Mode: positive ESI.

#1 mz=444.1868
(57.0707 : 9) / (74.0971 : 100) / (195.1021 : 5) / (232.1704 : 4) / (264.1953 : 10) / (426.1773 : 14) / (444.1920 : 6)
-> Precursor ion composition C20H30NO10+; no structure assigned. RT 5.1 min.

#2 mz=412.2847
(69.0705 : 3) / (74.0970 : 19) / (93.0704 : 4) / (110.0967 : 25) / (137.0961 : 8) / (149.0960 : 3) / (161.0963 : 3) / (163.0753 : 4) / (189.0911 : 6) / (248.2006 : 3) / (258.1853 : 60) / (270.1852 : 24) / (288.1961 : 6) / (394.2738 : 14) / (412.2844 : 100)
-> Ion formula C26H38NO3+; adduct and structure open. Estimated probability 1.00. RT 5.2 min.

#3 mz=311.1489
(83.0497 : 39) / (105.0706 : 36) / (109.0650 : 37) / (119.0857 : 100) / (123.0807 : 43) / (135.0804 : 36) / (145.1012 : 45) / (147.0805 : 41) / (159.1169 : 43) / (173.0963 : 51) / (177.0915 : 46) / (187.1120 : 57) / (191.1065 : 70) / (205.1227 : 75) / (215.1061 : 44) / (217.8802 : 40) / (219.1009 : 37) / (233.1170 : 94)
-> Likely formula C16H22O6 ([M+H]+, ion C16H23O6+). Estimated probability 0.93. RT 6.1 min.

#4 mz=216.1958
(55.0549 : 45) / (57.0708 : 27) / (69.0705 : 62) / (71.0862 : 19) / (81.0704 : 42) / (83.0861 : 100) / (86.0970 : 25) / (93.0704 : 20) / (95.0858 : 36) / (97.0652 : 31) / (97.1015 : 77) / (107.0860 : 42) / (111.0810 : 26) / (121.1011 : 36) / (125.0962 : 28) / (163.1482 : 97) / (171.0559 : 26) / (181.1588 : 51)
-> Ion formula C12H26NO2+; adduct and structure open. Likely class: Fatty Acyls. Estimated probability 1.00. RT 6.1 min.

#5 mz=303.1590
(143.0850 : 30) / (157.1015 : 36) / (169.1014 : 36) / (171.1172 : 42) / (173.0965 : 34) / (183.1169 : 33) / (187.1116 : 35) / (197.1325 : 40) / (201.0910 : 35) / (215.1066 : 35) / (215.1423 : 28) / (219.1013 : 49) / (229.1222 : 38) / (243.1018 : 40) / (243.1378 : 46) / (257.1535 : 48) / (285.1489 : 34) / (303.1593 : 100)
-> Ion formula C18H23O4+; adduct and structure open. Estimated probability 0.99. RT 6.0 min.

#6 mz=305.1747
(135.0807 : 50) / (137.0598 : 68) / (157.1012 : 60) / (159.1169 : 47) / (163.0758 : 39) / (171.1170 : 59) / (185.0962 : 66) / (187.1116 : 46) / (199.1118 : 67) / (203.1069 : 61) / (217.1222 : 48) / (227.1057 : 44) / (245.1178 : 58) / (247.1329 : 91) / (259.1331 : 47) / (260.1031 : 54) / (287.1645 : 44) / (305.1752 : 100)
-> Ion formula C18H25O4+; adduct and structure open. Estimated probability 1.00. RT 5.5 min.

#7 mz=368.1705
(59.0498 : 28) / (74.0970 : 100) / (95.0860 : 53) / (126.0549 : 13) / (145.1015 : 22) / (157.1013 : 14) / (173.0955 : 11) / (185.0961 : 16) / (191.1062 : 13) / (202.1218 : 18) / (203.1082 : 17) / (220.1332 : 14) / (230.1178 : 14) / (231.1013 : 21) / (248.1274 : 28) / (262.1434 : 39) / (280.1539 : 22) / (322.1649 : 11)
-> Ion formula C18H26NO7+; adduct and structure open. Estimated probability 0.95. RT 5.4 min.

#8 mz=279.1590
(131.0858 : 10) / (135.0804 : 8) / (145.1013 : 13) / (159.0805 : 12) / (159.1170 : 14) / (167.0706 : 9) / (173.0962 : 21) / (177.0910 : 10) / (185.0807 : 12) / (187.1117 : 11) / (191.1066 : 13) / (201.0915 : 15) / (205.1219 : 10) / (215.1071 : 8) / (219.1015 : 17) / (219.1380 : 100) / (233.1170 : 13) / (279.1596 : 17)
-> Likely formula C16H22O4 ([M+H]+, ion C16H23O4+). Estimated probability 0.72. RT 5.2 min.

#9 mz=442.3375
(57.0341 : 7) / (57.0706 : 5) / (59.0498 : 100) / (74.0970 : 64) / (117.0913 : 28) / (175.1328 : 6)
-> Ion formula C21H48NO8+; adduct and structure open. Estimated probability 0.93. RT 6.2 min.

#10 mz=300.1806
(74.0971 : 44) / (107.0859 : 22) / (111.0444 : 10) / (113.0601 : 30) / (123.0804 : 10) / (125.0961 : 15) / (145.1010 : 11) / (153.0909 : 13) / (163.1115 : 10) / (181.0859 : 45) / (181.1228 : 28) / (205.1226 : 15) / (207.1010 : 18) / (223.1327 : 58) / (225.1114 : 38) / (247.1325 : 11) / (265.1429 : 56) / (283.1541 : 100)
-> Ion formula C15H26NO5+; adduct and structure open. Estimated probability 1.00. RT 5.7 min.

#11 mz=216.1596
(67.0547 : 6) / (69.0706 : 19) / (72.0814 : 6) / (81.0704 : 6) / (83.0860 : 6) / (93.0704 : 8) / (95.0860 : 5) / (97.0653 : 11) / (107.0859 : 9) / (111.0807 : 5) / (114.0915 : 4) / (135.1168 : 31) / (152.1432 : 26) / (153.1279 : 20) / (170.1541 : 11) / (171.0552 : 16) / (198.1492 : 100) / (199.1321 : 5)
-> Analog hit: a known compound | CCCC(C)CC(CN)CC(=O)O | [M+H]+ | delta +27.9949 | +CO. Likely C11H21NO3, observed as [M+H]+. The formula is firmer than the structure. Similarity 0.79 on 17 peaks. RT 5.2 min.

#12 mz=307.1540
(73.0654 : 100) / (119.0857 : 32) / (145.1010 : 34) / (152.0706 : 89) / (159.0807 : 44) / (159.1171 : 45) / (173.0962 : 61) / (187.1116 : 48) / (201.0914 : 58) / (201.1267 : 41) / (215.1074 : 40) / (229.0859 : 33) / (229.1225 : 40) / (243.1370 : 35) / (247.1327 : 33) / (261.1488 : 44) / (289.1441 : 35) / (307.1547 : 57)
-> Ion formula C17H23O5+; adduct and structure open. Estimated probability 1.00. RT 5.3 min.
Candidates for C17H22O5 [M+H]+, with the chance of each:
- Tenulin, CC1CC2OC(=O)C3(C)C2C(OC3(C)O)C2(C)C(=O)C=CC12, p=26%
- CC1CCC2C(=C3CC3)C(=O)OC3OC4(C)CCC1C32OO4, p=6%
- CC(C)(C)C1C2OC(=O)C1C1(C)CC3OC34C(=O)OC2C14C, p=3%
- none of these, p=65%

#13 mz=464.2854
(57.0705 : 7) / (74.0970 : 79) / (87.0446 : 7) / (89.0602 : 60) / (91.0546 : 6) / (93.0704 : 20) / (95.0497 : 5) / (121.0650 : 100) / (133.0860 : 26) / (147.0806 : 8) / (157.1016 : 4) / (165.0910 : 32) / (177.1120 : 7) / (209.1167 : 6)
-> Ion formula C22H42NO9+; adduct and structure open. Likely class: Phenol ethers. Estimated probability 0.92. RT 6.1 min.

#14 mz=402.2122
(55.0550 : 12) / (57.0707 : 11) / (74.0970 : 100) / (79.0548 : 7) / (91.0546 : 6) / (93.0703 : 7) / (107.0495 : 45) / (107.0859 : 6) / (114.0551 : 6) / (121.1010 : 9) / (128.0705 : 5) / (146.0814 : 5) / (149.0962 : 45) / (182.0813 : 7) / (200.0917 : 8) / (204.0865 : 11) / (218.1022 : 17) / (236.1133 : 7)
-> Likely formula C19H31NO8 ([M+H]+, ion C19H32NO8+). Estimated probability 0.92. RT 5.5 min.

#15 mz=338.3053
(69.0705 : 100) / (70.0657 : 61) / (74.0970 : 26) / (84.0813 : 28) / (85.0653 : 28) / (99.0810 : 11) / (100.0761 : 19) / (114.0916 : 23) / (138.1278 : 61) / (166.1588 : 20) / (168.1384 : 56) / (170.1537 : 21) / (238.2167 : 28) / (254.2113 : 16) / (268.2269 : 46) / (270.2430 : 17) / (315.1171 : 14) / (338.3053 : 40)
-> Ion formula C21H40NO2+; adduct and structure open. Estimated probability 0.92. RT 6.2 min.

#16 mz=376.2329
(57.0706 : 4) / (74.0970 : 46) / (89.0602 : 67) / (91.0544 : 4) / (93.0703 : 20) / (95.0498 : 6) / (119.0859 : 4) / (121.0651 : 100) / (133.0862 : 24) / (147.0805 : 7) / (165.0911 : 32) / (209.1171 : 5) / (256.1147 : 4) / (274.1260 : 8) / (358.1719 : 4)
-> Ion formula C18H34NO7+; adduct and structure open. Likely class: Phenol ethers. Estimated probability 1.00. RT 5.8 min.

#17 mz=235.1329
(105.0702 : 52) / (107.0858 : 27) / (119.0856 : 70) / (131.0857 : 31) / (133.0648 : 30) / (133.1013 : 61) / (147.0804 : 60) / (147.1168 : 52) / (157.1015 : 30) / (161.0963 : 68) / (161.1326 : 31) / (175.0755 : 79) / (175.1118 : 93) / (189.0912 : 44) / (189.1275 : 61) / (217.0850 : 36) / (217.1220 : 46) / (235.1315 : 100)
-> No annotation. RT 5.6 min.

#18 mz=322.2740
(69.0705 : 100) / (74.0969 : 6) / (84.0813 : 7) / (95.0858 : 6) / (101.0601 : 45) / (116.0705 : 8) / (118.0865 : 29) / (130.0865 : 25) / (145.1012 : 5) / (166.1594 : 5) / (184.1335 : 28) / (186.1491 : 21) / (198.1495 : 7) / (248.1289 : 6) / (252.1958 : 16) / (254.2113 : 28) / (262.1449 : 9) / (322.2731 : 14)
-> Ion formula C20H36NO2+; adduct and structure open. Estimated probability 0.99. RT 6.1 min.

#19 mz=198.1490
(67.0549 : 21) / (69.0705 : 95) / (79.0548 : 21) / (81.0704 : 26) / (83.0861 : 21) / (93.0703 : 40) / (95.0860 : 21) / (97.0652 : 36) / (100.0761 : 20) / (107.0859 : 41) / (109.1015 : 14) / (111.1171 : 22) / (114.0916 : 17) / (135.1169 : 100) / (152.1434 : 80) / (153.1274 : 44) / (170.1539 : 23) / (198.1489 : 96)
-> Ion formula C11H20NO2+; adduct and structure open. Estimated probability 1.00. RT 5.1 min.

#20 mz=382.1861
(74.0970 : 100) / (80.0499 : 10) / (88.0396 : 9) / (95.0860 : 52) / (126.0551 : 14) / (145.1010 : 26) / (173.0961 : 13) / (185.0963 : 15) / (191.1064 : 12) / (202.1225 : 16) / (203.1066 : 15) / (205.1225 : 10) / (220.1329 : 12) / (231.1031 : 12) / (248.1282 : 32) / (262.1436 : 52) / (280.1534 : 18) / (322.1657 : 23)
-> Ion formula C19H28NO7+; adduct and structure open. Estimated probability 0.93. RT 6.1 min.

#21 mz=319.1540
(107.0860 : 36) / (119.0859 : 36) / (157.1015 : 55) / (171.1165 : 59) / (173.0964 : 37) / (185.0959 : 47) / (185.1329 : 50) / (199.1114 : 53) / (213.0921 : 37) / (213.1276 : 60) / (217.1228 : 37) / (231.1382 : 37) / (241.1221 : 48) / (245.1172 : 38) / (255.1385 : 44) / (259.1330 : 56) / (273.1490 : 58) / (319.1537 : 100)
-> Ion formula C18H23O5+; adduct and structure open. Estimated probability 1.00. RT 6.1 min.

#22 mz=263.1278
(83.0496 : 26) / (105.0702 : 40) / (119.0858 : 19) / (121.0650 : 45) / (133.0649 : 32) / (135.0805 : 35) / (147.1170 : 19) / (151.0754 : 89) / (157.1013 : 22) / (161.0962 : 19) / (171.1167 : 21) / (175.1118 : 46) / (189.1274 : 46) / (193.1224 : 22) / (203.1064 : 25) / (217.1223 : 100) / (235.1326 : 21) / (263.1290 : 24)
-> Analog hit: a known compound | CC(C(=O)O)=C1CCC2(C)CCC(=O)C(C)C2C1=O | [M+H]+ | delta -2.0157 | -H2. Formula C15H18O4, [M+H]+. Treat the relationship as a lead only. RT 5.6 min.

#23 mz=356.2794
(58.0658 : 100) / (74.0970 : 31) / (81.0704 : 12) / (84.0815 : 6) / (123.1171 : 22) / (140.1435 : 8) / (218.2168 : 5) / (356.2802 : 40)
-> Likely formula C20H37NO4 ([M+H]+, ion C20H38NO4+). Estimated probability 0.96. RT 6.1 min.
Candidates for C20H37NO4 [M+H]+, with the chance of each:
- COC(=O)CCCCCCCCC(=O)OC1CC(C)(C)NC(C)(C)C1 (in silico), p=11%
- CCC(C)(CC(C)(C)C(=O)OC)C(=O)OC1CC(C)(C)NC(C)(C)C1, p=3%
- none of these, p=86%

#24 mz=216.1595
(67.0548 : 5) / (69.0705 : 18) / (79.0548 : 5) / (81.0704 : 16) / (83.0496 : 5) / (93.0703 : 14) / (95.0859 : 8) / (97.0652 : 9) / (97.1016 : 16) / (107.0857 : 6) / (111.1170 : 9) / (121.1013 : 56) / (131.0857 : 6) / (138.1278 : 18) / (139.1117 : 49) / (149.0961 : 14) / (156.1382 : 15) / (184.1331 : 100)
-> Likely formula C11H21NO3 ([M+H]+, ion C11H22NO3+). Estimated probability 1.00. RT 5.8 min.

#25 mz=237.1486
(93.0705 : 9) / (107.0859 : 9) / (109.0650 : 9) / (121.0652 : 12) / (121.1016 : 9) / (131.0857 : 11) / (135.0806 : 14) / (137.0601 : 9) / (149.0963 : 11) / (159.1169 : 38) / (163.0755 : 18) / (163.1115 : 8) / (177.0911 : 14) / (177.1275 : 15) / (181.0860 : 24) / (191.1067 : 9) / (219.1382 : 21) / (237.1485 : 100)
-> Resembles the [M+H]+ spectrum of parthenolide (C=C1C(=O)OC2C1CCC(C)=CCCC1(C)OC21, m/z 249.1485); the precursor differs by -C. Likely C14H20O3, observed as [M+H]+. The scaffold is a hypothesis. RT 5.9 min.

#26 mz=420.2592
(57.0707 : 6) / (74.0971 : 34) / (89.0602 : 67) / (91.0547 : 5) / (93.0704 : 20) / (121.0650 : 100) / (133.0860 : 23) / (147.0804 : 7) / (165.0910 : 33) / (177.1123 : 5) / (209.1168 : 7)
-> Ion formula C20H38NO8+; adduct and structure open. Likely class: Phenol ethers. Estimated probability 0.99. RT 6.0 min.

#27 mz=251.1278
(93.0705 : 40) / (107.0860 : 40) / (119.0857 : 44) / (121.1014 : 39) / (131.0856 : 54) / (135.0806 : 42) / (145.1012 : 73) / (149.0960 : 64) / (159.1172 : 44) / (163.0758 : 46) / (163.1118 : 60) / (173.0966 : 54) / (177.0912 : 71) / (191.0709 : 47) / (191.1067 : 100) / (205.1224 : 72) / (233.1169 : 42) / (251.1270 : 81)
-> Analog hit: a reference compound | CC(C(=O)O)=C1CCC2(C)CCC(=O)C(C)C2C1=O | [M+H]+ | delta -14.0157 | -CH2. Likely C14H18O4, observed as [M+H]+. Treat the relationship as a lead only. RT 5.5 min.

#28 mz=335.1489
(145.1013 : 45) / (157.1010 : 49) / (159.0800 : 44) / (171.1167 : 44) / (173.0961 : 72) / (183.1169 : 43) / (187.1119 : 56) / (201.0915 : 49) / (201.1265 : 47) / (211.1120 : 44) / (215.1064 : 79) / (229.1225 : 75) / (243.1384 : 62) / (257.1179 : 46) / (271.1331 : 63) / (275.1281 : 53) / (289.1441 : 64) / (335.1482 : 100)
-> Ion formula C18H23O6+; adduct and structure open. Estimated probability 1.00. RT 5.6 min.

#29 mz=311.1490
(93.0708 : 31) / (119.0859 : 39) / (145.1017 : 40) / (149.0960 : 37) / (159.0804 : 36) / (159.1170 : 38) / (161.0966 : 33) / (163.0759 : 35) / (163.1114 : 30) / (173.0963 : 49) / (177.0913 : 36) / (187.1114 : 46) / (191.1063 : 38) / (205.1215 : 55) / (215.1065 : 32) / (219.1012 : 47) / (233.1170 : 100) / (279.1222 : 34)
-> Likely formula C16H22O6 ([M+H]+, ion C16H23O6+). Estimated probability 0.94. RT 5.7 min.

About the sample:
Source given for the study: environmental samples
Acquired on: Q Exactive HF
Preparation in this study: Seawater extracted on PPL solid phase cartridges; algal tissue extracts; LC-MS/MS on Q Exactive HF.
Run details: water position: Mid_water; extract: PPL solid phase extraction; setting: kelp forest site 2; material: seawater dissolved organic matter
Data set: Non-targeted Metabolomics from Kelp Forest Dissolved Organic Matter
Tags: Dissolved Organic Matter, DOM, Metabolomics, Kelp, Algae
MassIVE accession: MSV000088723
